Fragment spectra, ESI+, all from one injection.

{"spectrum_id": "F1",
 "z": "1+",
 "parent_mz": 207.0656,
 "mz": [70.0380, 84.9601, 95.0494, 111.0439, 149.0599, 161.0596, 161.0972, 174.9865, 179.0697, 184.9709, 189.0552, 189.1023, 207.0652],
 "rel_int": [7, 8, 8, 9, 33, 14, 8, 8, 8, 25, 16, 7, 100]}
The ion is C11H11O4+. Retention 2.0 min.
Peak formulas, by exact mass: m/z 95.0494 C6H7O+ | m/z 111.0439 C6H7O2+ | m/z 149.0599 C9H9O2+ | m/z 161.0596 C10H9O2+ | m/z 179.0697 C10H11O3+ | m/z 189.0552 C11H9O3+ | m/z 207.0652 C11H11O4+ precursor

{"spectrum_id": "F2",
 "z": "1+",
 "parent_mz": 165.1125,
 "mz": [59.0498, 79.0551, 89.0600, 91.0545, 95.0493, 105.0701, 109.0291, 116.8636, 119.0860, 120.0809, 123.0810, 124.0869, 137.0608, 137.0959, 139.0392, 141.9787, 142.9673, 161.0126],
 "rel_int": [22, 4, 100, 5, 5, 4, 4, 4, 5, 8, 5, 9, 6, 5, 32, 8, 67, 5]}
Ion C7H17O4+, likely [M+H]+ of C7H16O4; structure open. Retention 2.0 min.
Peak formulas, by exact mass: m/z 59.0498 C3H7O+ | m/z 89.0600 C4H9O2+ | m/z 95.0493 C6H7O+

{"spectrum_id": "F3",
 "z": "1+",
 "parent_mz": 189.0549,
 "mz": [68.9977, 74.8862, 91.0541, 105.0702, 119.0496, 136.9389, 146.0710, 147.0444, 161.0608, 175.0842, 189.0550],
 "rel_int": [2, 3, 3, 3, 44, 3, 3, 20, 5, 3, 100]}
The ion is C11H9O3+. Retention 2.0 min.
Peak formulas, by exact mass: m/z 68.9977 C3HO2+ | m/z 91.0541 C7H7+ | m/z 105.0702 C8H9+ | m/z 119.0496 C8H7O+ | m/z 147.0444 C9H7O2+ | m/z 161.0608 C10H9O2+ | m/z 189.0550 C11H9O3+ precursor

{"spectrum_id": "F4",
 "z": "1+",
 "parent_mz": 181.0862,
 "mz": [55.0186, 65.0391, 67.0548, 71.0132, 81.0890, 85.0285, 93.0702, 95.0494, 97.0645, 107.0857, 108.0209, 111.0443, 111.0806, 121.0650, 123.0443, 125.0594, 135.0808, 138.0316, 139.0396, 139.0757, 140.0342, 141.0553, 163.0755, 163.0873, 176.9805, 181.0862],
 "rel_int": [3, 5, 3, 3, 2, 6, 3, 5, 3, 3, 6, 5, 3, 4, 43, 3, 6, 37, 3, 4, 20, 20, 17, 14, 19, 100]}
The ion is C10H13O3+. Retention 2.0 min.
Peak formulas, by exact mass: m/z 55.0186 C3H3O+ | m/z 65.0391 C5H5+ | m/z 67.0548 C5H7+ | m/z 71.0132 C3H3O2+ | m/z 85.0285 C4H5O2+ | m/z 93.0702 C7H9+ | m/z 95.0494 C6H7O+ | m/z 97.0645 C6H9O+ | m/z 107.0857 C8H11+ | m/z 108.0209 C6H4O2+• | m/z 111.0443 C6H7O2+ | m/z 111.0806 C7H11O+ | m/z 121.0650 C8H9O+ | m/z 123.0443 C7H7O2+ | m/z 125.0594 C7H9O2+ | m/z 135.0808 C9H11O+ | m/z 138.0316 C7H6O3+• | m/z 139.0396 C7H7O3+ | m/z 139.0757 C8H11O2+ | m/z 141.0553 C7H9O3+ | m/z 163.0755 C10H11O2+ | m/z 181.0862 C10H13O3+ precursor

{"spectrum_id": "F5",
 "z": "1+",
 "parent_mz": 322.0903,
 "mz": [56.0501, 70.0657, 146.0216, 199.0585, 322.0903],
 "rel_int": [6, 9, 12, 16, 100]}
Ion C13H17NNaO7+, likely [M+Na]+ of C13H17NO7; structure open. Retention 2.1 min.
Candidates for C13H17NO7 [M+Na]+, with the chance of each: COC1OC(COC(=O)c2ccccn2)C(O)C(O)C1O 0.17 | COC1OC(COC(=O)c2cccnc2)C(O)C(O)C1O (in silico) 0.15 | COC1C(O)C(O)C(O)C(O)C1OC(=O)c1cccnc1 0.06 | not listed 0.62
Peak formulas, by exact mass: m/z 56.0501 C3H6N+ | m/z 70.0657 C4H8N+ | m/z 146.0216 C6H5NNaO2+ | m/z 199.0585 C7H12NaO5+ | m/z 322.0903 C13H17NNaO7+ precursor

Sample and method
Organism: Homo sapiens
Mass spectrometer: Q Exactive
Run details: material: saliva; time: 10:00 h; extract: 80% methanol
Dataset: SEED - Saliva Dataset
